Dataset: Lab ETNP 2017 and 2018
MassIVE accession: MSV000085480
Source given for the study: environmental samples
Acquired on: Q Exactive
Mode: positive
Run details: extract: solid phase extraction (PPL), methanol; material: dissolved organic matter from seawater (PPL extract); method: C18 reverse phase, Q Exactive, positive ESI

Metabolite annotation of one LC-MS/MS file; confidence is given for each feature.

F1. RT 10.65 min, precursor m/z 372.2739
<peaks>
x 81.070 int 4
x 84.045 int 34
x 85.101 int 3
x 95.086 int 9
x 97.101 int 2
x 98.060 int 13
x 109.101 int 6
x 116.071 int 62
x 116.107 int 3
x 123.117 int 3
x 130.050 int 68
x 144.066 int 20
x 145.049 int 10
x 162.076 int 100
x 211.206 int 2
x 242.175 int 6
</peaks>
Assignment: Putatively aminoadipic-acid-C14:0 (C20H37NO5, [M+H]+): CCCCCCCCCCCCCC(=O)NC(CCCC(=O)O)C(=O)O Chain isomers are possible.
Peak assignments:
81.070 = C6H9+
84.045 = C4H6NO+
85.101 = C6H13+
95.086 = C7H11+
97.101 = C7H13+
98.060 = C5H8NO+
109.101 = C8H13+
116.071 = C5H10NO2+
123.117 = C9H15+
130.050 = C5H8NO3+
144.066 = C6H10NO3+
145.049 = C6H9O4+
162.076 = C6H12NO4+
211.206 = C14H27O+

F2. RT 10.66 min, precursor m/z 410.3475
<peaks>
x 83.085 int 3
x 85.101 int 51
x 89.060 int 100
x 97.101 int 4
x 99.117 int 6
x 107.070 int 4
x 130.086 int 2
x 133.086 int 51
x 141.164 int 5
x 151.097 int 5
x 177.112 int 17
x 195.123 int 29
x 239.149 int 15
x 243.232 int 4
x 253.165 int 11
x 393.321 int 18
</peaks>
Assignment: Ion C21H48NO6+, likely [M+NH4]+ of C21H44O6; structure open. Class: Organooxygen compounds.
Ranked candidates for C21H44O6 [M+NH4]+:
2-[2-[2-[2-(2-undecoxyethoxy)ethoxy]ethoxy]ethoxy]ethanol, CCCCCCCCCCCOCCOCCOCCOCCOCCO: 11%
CCCCCCCCCCOCC(C)OCCOCCOCCOCCO (in silico): 6%
CCCCCCCCCCOCCCOCCOCCOCCOCCO (in silico): 5%
something else: 78%
Peak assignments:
85.101 = C6H13+
99.117 = C7H15+
107.070 = C4H11O3+
141.164 = C10H21+
151.097 = C6H15O4+
195.123 = C8H19O5+
239.149 = C10H23O6+
253.165 = C11H25O6+
393.321 = C21H45O6+ loss of NH3

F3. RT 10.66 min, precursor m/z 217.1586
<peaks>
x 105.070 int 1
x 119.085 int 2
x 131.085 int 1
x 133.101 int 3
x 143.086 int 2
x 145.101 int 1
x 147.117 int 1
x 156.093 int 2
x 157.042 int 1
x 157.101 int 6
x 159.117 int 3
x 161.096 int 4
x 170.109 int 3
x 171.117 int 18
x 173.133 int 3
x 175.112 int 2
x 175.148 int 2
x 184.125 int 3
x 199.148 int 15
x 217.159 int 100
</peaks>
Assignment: Composition C15H21O+; not identified further.
Peak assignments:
119.085 = C9H11+ loss of C6H10O
133.101 = C10H13+ loss of C5H8O
143.086 = C11H11+ loss of C4H10O
145.101 = C11H13+ loss of C4H8O
157.101 = C12H13+ loss of C3H8O
159.117 = C12H15+ loss of C3H6O
161.096 = C11H13O+ loss of C4H8
170.109 = C13H14+•
171.117 = C13H15+ loss of C2H6O
173.133 = C13H17+ loss of C2H4O
175.112 = C12H15O+ loss of C3H6
175.148 = C13H19+ loss of C2H2O
184.125 = C14H16+•
199.148 = C15H19+ loss of H2O
217.159 = C15H21O+ (precursor)

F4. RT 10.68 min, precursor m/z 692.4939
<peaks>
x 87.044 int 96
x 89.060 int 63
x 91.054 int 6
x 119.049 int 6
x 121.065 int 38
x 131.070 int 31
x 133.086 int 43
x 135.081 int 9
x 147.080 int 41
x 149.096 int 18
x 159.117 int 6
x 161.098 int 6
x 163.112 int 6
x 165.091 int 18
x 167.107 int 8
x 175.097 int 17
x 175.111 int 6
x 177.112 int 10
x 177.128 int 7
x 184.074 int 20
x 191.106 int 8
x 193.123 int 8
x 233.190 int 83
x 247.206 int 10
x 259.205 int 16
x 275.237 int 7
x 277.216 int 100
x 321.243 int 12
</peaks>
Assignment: Ion C36H70NO11+, likely [M+NH4]+ of C36H66O11; structure open.
Ranked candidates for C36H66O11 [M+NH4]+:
CCCCCCCCCc1ccc(OCCOCCOCCOCCOCCOCCOCCOCCOCCOCCOC)cc1: 10%
something else: 90%
Peak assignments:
87.044 = C4H7O2+
89.060 = C4H9O2+
91.054 = C7H7+
119.049 = C8H7O+
121.065 = C8H9O+
131.070 = C6H11O3+
133.086 = C6H13O3+
135.081 = C9H11O+
147.080 = C10H11O+
149.096 = C10H13O+
159.117 = C12H15+
163.112 = C11H15O+
165.091 = C10H13O2+
167.107 = C10H15O2+
175.097 = C8H15O4+
175.111 = C12H15O+
177.112 = C8H17O4+
177.128 = C12H17O+
184.074 = C9H12O4+•
191.106 = C12H15O2+
193.123 = C12H17O2+
233.190 = C16H25O+
247.206 = C17H27O+
259.205 = C18H27O+
275.237 = C19H31O+
277.216 = C18H29O2+
321.243 = C20H33O3+

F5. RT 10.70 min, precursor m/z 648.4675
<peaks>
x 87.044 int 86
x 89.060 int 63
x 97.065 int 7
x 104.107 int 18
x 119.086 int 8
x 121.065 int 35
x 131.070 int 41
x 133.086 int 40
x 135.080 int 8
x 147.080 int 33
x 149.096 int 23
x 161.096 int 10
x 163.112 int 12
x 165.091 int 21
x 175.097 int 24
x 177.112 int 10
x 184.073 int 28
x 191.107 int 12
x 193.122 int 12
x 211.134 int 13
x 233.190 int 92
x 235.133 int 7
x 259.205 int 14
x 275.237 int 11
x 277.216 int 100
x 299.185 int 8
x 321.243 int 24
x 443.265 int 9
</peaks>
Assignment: Ion C34H66NO10+, likely [M+NH4]+ of C34H62O10; structure open.
Peak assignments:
87.044 = C4H7O2+
97.065 = C6H9O+
119.086 = C9H11+
121.065 = C8H9O+
131.070 = C6H11O3+
135.080 = C9H11O+
147.080 = C10H11O+
149.096 = C10H13O+
161.096 = C11H13O+
163.112 = C11H15O+
165.091 = C10H13O2+
175.097 = C8H15O4+
184.073 = C9H12O4+•
191.107 = C12H15O2+
193.122 = C12H17O2+
211.134 = C12H19O3+
233.190 = C16H25O+
235.133 = C14H19O3+
259.205 = C18H27O+
275.237 = C19H31O+
277.216 = C18H29O2+
299.185 = C16H27O5+
321.243 = C20H33O3+

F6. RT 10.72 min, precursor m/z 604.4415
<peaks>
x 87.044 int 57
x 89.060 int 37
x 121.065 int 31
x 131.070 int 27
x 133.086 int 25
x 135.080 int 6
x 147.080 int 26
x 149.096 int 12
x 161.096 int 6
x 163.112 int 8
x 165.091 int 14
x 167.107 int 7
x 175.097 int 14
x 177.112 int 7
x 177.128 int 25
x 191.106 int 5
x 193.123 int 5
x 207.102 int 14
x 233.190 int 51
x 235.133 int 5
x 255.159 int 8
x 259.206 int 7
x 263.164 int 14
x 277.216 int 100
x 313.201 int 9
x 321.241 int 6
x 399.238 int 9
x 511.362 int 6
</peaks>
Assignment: Ion C32H62NO9+, likely [M+NH4]+ of C32H58O9; structure open.
Peak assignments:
87.044 = C4H7O2+
121.065 = C8H9O+
131.070 = C6H11O3+
135.080 = C9H11O+
147.080 = C10H11O+
149.096 = C10H13O+
161.096 = C11H13O+
163.112 = C11H15O+
165.091 = C10H13O2+
167.107 = C10H15O2+
175.097 = C8H15O4+
177.128 = C12H17O+
191.106 = C12H15O2+
193.123 = C12H17O2+
207.102 = C12H15O3+
233.190 = C16H25O+
235.133 = C14H19O3+
255.159 = C14H23O4+
259.206 = C18H27O+
263.164 = C16H23O3+
277.216 = C18H29O2+
313.201 = C17H29O5+
511.362 = C29H51O7+ loss of C3H11NO2

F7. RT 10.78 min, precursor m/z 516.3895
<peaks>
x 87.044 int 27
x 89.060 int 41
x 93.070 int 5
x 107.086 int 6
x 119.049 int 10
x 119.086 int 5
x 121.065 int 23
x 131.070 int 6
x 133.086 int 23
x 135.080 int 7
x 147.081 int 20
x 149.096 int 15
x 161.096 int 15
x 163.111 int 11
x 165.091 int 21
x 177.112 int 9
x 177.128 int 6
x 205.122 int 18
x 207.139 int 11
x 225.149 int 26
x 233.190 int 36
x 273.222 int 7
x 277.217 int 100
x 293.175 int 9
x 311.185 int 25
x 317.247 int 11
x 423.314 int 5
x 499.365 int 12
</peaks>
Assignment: Ion formula probably C28H54NO7+.
Peak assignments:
87.044 = C4H7O2+
93.070 = C7H9+
107.086 = C8H11+
119.049 = C8H7O+
119.086 = C9H11+
121.065 = C8H9O+
131.070 = C6H11O3+
135.080 = C9H11O+
147.081 = C10H11O+
149.096 = C10H13O+
161.096 = C11H13O+
163.111 = C11H15O+
165.091 = C10H13O2+
177.128 = C12H17O+
205.122 = C13H17O2+
207.139 = C13H19O2+
225.149 = C13H21O3+
233.190 = C16H25O+
273.222 = C19H29O+
277.217 = C18H29O2+
499.365 = C28H51O7+ loss of NH3

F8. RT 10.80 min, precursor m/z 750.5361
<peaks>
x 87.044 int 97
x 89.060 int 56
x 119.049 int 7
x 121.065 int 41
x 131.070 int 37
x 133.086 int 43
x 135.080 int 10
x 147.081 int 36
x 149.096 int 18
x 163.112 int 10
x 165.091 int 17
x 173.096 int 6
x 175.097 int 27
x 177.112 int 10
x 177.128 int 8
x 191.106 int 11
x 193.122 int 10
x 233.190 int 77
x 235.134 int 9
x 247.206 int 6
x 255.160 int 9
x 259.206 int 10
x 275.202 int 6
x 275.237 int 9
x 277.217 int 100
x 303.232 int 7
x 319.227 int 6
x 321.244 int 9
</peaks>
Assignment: Ion C39H76NO12+, likely [M+NH4]+ of C39H72O12; structure open.
Peak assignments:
87.044 = C4H7O2+
89.060 = C4H9O2+
119.049 = C8H7O+
121.065 = C8H9O+
131.070 = C6H11O3+
133.086 = C6H13O3+
135.080 = C9H11O+
147.081 = C10H11O+
149.096 = C10H13O+
163.112 = C11H15O+
165.091 = C10H13O2+
173.096 = C12H13O+
175.097 = C8H15O4+
177.112 = C8H17O4+
177.128 = C12H17O+
191.106 = C12H15O2+
193.122 = C12H17O2+
233.190 = C16H25O+
247.206 = C17H27O+
255.160 = C14H23O4+
259.206 = C18H27O+
275.237 = C19H31O+
277.217 = C18H29O2+
303.232 = C20H31O2+
319.227 = C20H31O3+

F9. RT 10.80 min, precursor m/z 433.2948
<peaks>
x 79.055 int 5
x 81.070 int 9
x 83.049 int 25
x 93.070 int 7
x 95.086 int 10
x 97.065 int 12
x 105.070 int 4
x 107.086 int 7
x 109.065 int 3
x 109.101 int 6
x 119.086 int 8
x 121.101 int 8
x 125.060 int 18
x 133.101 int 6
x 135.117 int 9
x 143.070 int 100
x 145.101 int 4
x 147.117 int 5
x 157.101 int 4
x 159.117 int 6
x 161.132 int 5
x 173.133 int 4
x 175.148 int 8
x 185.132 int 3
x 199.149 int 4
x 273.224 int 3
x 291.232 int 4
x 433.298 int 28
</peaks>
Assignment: Composition C26H41O5+; not identified further.
Peak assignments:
79.055 = C6H7+
81.070 = C6H9+
83.049 = C5H7O+
93.070 = C7H9+
95.086 = C7H11+
97.065 = C6H9O+
105.070 = C8H9+
107.086 = C8H11+
109.101 = C8H13+
119.086 = C9H11+
121.101 = C9H13+
125.060 = C7H9O2+
133.101 = C10H13+
135.117 = C10H15+
143.070 = C7H11O3+
145.101 = C11H13+
147.117 = C11H15+
159.117 = C12H15+
161.132 = C12H17+
173.133 = C13H17+
175.148 = C13H19+
199.149 = C15H19+
433.298 = C26H41O5+ (precursor)

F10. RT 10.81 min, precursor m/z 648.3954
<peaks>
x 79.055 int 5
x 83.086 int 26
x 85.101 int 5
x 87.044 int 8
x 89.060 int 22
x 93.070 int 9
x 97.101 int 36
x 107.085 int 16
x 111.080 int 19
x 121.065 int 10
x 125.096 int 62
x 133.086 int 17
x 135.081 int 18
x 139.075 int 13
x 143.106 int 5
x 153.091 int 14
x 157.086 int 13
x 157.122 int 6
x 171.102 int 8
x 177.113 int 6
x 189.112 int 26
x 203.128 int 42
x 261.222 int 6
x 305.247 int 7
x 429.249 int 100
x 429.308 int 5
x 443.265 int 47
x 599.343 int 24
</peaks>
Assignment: Ion C32H58NO12+, likely [M+NH4]+ of C32H54O12; structure open.
Peak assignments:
79.055 = C6H7+
83.086 = C6H11+
85.101 = C6H13+
87.044 = C4H7O2+
89.060 = C4H9O2+
93.070 = C7H9+
97.101 = C7H13+
107.085 = C8H11+
111.080 = C7H11O+
121.065 = C8H9O+
125.096 = C8H13O+
133.086 = C6H13O3+
135.081 = C9H11O+
139.075 = C8H11O2+
143.106 = C8H15O2+
153.091 = C9H13O2+
157.086 = C8H13O3+
157.122 = C9H17O2+
171.102 = C9H15O3+
177.113 = C8H17O4+
189.112 = C9H17O4+
203.128 = C10H19O4+
261.222 = C18H29O+
305.247 = C20H33O2+
429.249 = C22H37O8+
443.265 = C23H39O8+
599.343 = C31H51O11+ loss of CH7NO

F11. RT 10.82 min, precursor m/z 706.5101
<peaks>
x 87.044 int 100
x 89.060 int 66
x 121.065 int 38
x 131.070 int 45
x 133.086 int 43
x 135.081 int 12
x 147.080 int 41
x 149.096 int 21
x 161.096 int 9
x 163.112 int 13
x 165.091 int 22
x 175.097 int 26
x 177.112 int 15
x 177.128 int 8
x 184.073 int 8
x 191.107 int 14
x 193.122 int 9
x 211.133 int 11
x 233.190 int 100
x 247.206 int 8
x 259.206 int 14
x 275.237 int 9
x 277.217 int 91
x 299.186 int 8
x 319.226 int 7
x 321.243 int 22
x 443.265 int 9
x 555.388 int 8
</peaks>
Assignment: Ion C37H72NO11+, likely [M+NH4]+ of C37H68O11; structure open.
Peak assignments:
87.044 = C4H7O2+
121.065 = C8H9O+
131.070 = C6H11O3+
135.081 = C9H11O+
147.080 = C10H11O+
149.096 = C10H13O+
161.096 = C11H13O+
163.112 = C11H15O+
165.091 = C10H13O2+
175.097 = C8H15O4+
177.128 = C12H17O+
191.107 = C12H15O2+
193.122 = C12H17O2+
211.133 = C12H19O3+
233.190 = C16H25O+
247.206 = C17H27O+
259.206 = C18H27O+
275.237 = C19H31O+
277.217 = C18H29O2+
299.186 = C16H27O5+
319.226 = C20H31O3+
321.243 = C20H33O3+

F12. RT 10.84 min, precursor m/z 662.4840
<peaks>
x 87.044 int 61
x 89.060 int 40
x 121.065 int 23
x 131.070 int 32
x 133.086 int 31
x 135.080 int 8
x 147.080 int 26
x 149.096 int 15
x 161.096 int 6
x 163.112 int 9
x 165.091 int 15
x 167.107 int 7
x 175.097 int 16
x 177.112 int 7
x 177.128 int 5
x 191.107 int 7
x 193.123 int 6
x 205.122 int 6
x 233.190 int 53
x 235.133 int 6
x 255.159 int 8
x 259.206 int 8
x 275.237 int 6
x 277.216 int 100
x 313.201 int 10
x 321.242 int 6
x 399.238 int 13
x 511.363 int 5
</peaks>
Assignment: Ion C35H68NO10+, likely [M+NH4]+ of C35H64O10; structure open.
Peak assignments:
87.044 = C4H7O2+
121.065 = C8H9O+
131.070 = C6H11O3+
135.080 = C9H11O+
147.080 = C10H11O+
149.096 = C10H13O+
161.096 = C11H13O+
163.112 = C11H15O+
165.091 = C10H13O2+
167.107 = C10H15O2+
175.097 = C8H15O4+
177.128 = C12H17O+
191.107 = C12H15O2+
193.123 = C12H17O2+
205.122 = C13H17O2+
233.190 = C16H25O+
235.133 = C14H19O3+
255.159 = C14H23O4+
259.206 = C18H27O+
275.237 = C19H31O+
277.216 = C18H29O2+
313.201 = C17H29O5+
321.242 = C20H33O3+

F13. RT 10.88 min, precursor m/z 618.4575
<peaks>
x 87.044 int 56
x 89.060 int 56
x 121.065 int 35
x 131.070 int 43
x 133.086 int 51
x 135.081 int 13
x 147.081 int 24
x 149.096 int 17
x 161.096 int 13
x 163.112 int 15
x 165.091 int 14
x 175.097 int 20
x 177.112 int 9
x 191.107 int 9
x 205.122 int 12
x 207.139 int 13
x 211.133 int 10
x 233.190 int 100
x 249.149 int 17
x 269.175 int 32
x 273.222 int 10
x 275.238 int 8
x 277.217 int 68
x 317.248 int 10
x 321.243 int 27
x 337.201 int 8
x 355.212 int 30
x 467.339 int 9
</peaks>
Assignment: Ion C33H64NO9+, likely [M+NH4]+ of C33H60O9; structure open.
Peak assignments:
87.044 = C4H7O2+
121.065 = C8H9O+
131.070 = C6H11O3+
135.081 = C9H11O+
147.081 = C10H11O+
149.096 = C10H13O+
161.096 = C11H13O+
163.112 = C11H15O+
165.091 = C10H13O2+
175.097 = C8H15O4+
191.107 = C12H15O2+
205.122 = C13H17O2+
207.139 = C13H19O2+
211.133 = C12H19O3+
233.190 = C16H25O+
249.149 = C15H21O3+
269.175 = C15H25O4+
273.222 = C19H29O+
275.238 = C19H31O+
277.217 = C18H29O2+
317.248 = C21H33O2+
321.243 = C20H33O3+
337.201 = C19H29O5+

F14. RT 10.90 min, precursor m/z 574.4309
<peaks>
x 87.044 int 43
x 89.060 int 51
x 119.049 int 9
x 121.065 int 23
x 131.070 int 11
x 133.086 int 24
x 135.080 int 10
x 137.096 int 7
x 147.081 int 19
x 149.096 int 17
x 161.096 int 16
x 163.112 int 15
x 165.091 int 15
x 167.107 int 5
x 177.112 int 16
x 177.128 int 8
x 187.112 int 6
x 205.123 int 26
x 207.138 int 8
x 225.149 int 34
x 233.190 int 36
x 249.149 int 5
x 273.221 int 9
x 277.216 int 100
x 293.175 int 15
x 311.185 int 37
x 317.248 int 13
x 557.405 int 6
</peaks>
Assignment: Ion C31H60NO8+, likely [M+NH4]+ of C31H56O8; structure open.
Peak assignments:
87.044 = C4H7O2+
119.049 = C8H7O+
121.065 = C8H9O+
131.070 = C6H11O3+
135.080 = C9H11O+
137.096 = C9H13O+
147.081 = C10H11O+
149.096 = C10H13O+
161.096 = C11H13O+
163.112 = C11H15O+
165.091 = C10H13O2+
167.107 = C10H15O2+
177.128 = C12H17O+
187.112 = C13H15O+
205.123 = C13H17O2+
207.138 = C13H19O2+
225.149 = C13H21O3+
233.190 = C16H25O+
249.149 = C15H21O3+
273.221 = C19H29O+
277.216 = C18H29O2+
293.175 = C17H25O4+
311.185 = C17H27O5+
557.405 = C31H57O8+ loss of NH3

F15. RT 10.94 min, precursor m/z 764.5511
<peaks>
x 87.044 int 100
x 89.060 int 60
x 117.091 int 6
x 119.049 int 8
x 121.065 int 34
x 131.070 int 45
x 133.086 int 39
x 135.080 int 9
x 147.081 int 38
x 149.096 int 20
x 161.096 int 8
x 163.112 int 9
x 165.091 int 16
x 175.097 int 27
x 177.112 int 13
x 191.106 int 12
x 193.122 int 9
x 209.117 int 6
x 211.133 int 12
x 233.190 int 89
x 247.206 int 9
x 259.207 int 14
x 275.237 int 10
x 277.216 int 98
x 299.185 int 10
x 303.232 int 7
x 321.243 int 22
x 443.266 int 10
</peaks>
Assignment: Ion C40H78NO12+, likely [M+NH4]+ of C40H74O12; structure open.
Peak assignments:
87.044 = C4H7O2+
89.060 = C4H9O2+
117.091 = C6H13O2+
119.049 = C8H7O+
121.065 = C8H9O+
131.070 = C6H11O3+
133.086 = C6H13O3+
135.080 = C9H11O+
147.081 = C10H11O+
149.096 = C10H13O+
161.096 = C11H13O+
163.112 = C11H15O+
165.091 = C10H13O2+
175.097 = C8H15O4+
177.112 = C8H17O4+
191.106 = C12H15O2+
193.122 = C12H17O2+
209.117 = C12H17O3+
211.133 = C12H19O3+
233.190 = C16H25O+
247.206 = C17H27O+
275.237 = C19H31O+
277.216 = C18H29O2+
299.185 = C16H27O5+
303.232 = C20H31O2+
321.243 = C20H33O3+

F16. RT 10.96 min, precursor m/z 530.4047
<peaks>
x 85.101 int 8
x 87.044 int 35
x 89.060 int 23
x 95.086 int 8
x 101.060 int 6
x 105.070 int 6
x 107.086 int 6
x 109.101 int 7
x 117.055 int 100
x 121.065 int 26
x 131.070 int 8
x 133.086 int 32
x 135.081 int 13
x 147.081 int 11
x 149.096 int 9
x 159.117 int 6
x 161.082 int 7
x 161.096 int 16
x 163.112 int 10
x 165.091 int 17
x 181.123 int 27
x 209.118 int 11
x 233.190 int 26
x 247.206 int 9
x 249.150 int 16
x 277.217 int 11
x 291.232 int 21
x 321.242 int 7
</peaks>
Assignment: Ion formula probably C29H56NO7+.
Peak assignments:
85.101 = C6H13+
87.044 = C4H7O2+
95.086 = C7H11+
101.060 = C5H9O2+
105.070 = C8H9+
107.086 = C8H11+
109.101 = C8H13+
117.055 = C5H9O3+
121.065 = C8H9O+
131.070 = C6H11O3+
135.081 = C9H11O+
147.081 = C10H11O+
149.096 = C10H13O+
159.117 = C12H15+
161.096 = C11H13O+
163.112 = C11H15O+
165.091 = C10H13O2+
181.123 = C11H17O2+
209.118 = C12H17O3+
233.190 = C16H25O+
247.206 = C17H27O+
277.217 = C18H29O2+
291.232 = C19H31O2+

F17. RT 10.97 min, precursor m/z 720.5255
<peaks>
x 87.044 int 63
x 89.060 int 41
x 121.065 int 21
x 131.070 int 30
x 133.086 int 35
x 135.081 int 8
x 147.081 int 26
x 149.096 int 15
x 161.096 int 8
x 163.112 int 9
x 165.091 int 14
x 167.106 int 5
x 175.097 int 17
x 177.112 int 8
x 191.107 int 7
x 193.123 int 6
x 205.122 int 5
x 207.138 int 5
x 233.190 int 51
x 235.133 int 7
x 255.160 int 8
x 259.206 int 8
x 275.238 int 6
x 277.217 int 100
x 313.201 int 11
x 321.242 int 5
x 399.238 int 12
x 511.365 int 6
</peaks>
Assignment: Ion C38H74NO11+, likely [M+NH4]+ of C38H70O11; structure open.
Peak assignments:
87.044 = C4H7O2+
121.065 = C8H9O+
131.070 = C6H11O3+
135.081 = C9H11O+
147.081 = C10H11O+
149.096 = C10H13O+
161.096 = C11H13O+
163.112 = C11H15O+
165.091 = C10H13O2+
167.106 = C10H15O2+
175.097 = C8H15O4+
191.107 = C12H15O2+
193.123 = C12H17O2+
205.122 = C13H17O2+
207.138 = C13H19O2+
233.190 = C16H25O+
235.133 = C14H19O3+
255.160 = C14H23O4+
259.206 = C18H27O+
275.238 = C19H31O+
277.217 = C18H29O2+
313.201 = C17H29O5+
321.242 = C20H33O3+

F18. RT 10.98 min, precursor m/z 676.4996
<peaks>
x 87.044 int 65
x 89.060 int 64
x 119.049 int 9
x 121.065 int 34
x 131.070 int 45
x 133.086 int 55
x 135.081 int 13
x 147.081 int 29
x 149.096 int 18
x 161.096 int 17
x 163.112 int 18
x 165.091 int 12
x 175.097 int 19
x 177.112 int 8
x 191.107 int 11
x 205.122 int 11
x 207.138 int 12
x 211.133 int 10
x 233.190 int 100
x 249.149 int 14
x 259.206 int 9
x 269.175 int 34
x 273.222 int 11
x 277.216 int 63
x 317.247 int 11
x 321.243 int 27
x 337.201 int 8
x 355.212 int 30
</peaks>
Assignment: Ion C36H70NO10+, likely [M+NH4]+ of C36H66O10; structure open.
Ranked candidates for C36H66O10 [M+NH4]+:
CCCCCCCCCCCCc1ccc(OCCOCCOCCOCCOCCOCCOCCOCCOCCO)cc1: 7%
CCCCOCCOCCOCCOCCOCCOCCOCCOCCOCCOc1ccc(C(C)(C)CC(C)(C)C)cc1 (in silico): 5%
CCCCCCCCc1ccc(OCCOCCOCCOCCOCCOCCOCCOCCOCCOCCCC)cc1: 4%
something else: 84%
Peak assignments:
87.044 = C4H7O2+
119.049 = C8H7O+
121.065 = C8H9O+
131.070 = C6H11O3+
135.081 = C9H11O+
147.081 = C10H11O+
149.096 = C10H13O+
161.096 = C11H13O+
163.112 = C11H15O+
165.091 = C10H13O2+
175.097 = C8H15O4+
191.107 = C12H15O2+
205.122 = C13H17O2+
207.138 = C13H19O2+
211.133 = C12H19O3+
233.190 = C16H25O+
249.149 = C15H21O3+
259.206 = C18H27O+
269.175 = C15H25O4+
273.222 = C19H29O+
277.216 = C18H29O2+
317.247 = C21H33O2+
321.243 = C20H33O3+
337.201 = C19H29O5+
355.212 = C19H31O6+

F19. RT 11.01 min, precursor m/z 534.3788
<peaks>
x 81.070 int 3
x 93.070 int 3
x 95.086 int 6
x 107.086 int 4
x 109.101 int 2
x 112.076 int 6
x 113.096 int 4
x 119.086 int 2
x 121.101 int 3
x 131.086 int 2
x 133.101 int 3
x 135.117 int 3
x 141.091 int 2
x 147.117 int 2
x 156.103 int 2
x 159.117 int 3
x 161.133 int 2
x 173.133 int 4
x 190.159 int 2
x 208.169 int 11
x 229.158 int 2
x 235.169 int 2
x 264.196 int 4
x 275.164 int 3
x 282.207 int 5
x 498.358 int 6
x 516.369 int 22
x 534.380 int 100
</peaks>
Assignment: Composition C31H52NO6+; not identified further.
Peak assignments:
81.070 = C6H9+
93.070 = C7H9+
95.086 = C7H11+
107.086 = C8H11+
109.101 = C8H13+
112.076 = C6H10NO+
113.096 = C7H13O+
119.086 = C9H11+
121.101 = C9H13+
131.086 = C10H11+
133.101 = C10H13+
135.117 = C10H15+
141.091 = C8H13O2+
147.117 = C11H15+
156.103 = C8H14NO2+
159.117 = C12H15+
161.133 = C12H17+
173.133 = C13H17+
190.159 = C13H20N+
208.169 = C13H22NO+
229.158 = C16H21O+
235.169 = C15H23O2+
264.196 = C16H26NO2+
275.164 = C17H23O3+
282.207 = C16H28NO3+
498.358 = C31H48NO4+ loss of 2 H2O
516.369 = C31H50NO5+ loss of H2O
534.380 = C31H52NO6+ (precursor)

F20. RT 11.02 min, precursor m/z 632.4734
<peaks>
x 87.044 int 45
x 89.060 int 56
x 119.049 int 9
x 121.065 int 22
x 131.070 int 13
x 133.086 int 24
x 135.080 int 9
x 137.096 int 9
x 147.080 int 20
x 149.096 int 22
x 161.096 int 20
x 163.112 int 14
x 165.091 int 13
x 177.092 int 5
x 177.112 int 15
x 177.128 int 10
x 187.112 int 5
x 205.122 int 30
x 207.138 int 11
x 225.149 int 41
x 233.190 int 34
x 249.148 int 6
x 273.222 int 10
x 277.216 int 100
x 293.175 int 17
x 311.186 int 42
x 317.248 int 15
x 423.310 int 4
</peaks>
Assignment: Ion C34H66NO9+, likely [M+NH4]+ of C34H62O9; structure open.
Peak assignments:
87.044 = C4H7O2+
119.049 = C8H7O+
121.065 = C8H9O+
131.070 = C6H11O3+
135.080 = C9H11O+
137.096 = C9H13O+
147.080 = C10H11O+
149.096 = C10H13O+
161.096 = C11H13O+
163.112 = C11H15O+
165.091 = C10H13O2+
177.092 = C11H13O2+
177.128 = C12H17O+
187.112 = C13H15O+
205.122 = C13H17O2+
207.138 = C13H19O2+
225.149 = C13H21O3+
233.190 = C16H25O+
249.148 = C15H21O3+
273.222 = C19H29O+
277.216 = C18H29O2+
293.175 = C17H25O4+
311.186 = C17H27O5+
317.248 = C21H33O2+

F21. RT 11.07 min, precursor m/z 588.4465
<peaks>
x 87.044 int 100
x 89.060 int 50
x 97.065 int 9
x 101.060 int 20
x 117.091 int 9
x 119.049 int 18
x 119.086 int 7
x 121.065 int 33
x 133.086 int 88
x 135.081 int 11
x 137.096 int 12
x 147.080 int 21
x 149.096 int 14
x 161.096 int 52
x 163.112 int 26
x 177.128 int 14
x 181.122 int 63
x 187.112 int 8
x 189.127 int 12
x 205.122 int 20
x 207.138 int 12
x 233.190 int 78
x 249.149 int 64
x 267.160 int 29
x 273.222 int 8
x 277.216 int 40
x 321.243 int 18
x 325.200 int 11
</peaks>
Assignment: Ion C32H62NO8+, likely [M+NH4]+ of C32H58O8; structure open.
Ranked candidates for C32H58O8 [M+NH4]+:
CCCCOCCOCCOCCOCCOCCOCCOCCOc1ccc(C(C)(C)CC(C)(C)C)cc1 (in silico): 6%
CCCCCCCCc1ccc(OCCOCCOCCOCCOCCOCCOCCOCCCC)cc1: 4%
CCCCCCCCCCCCc1ccc(OCCOCCOCCOCCOCCOCCOCCO)cc1: 4%
something else: 86%
Peak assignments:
87.044 = C4H7O2+
97.065 = C6H9O+
101.060 = C5H9O2+
117.091 = C6H13O2+
119.049 = C8H7O+
119.086 = C9H11+
121.065 = C8H9O+
135.081 = C9H11O+
137.096 = C9H13O+
147.080 = C10H11O+
149.096 = C10H13O+
161.096 = C11H13O+
163.112 = C11H15O+
177.128 = C12H17O+
181.122 = C11H17O2+
187.112 = C13H15O+
189.127 = C13H17O+
205.122 = C13H17O2+
207.138 = C13H19O2+
233.190 = C16H25O+
249.149 = C15H21O3+
267.160 = C15H23O4+
273.222 = C19H29O+
277.216 = C18H29O2+
321.243 = C20H33O3+

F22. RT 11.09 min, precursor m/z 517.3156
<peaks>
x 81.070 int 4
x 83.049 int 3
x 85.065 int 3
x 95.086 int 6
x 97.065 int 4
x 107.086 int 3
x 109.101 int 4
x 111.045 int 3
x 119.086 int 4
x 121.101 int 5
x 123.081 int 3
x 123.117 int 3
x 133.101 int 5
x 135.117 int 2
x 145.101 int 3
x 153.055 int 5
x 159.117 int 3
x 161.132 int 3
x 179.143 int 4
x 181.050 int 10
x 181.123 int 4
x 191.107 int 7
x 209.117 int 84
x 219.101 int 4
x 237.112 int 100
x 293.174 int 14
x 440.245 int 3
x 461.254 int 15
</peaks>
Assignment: Composition C30H45O7+; not identified further.
Peak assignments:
95.086 = C7H11+
97.065 = C6H9O+
109.101 = C8H13+
119.086 = C9H11+
121.101 = C9H13+
133.101 = C10H13+
153.055 = C8H9O3+
181.050 = C9H9O4+
191.107 = C12H15O2+
209.117 = C12H17O3+
237.112 = C13H17O4+
293.174 = C17H25O4+
461.254 = C26H37O7+ loss of C4H8
